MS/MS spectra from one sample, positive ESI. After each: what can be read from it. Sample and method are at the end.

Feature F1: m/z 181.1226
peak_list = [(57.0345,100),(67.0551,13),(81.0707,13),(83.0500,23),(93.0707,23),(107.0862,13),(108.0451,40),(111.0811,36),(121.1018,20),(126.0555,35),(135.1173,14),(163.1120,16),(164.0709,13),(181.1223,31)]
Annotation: Ion formula C11H17O2+; adduct and structure open. Possibly formed in the source. (p = 1.00). RT = 729 s

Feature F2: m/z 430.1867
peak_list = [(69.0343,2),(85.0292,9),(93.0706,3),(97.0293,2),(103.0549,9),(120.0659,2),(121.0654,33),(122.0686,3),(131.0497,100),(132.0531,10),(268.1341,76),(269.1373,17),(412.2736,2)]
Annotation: Likely formula C23H27NO7 ([M+H]+, ion C23H28NO7+). Class: Organooxygen compounds. (p = 0.99). RT = 729 s.
Chance of each structure for C23H27NO7 [M+H]+: O=C(C=Cc1ccccc1)NCCc1ccc(OC2OC(CO)C(O)C(O)C2O)cc1 (in silico) 0.19; not listed 0.81

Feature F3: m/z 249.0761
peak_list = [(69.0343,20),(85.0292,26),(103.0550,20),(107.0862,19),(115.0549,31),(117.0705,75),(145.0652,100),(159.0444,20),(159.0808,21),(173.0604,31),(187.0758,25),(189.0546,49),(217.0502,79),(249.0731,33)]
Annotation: Ion formula C13H13O5+; adduct and structure open. (p = 0.98). RT = 730 s

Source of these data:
Sample origin: Cyrtopodium glutiniferum
Acquired on: Q Exactive Plus
Preparation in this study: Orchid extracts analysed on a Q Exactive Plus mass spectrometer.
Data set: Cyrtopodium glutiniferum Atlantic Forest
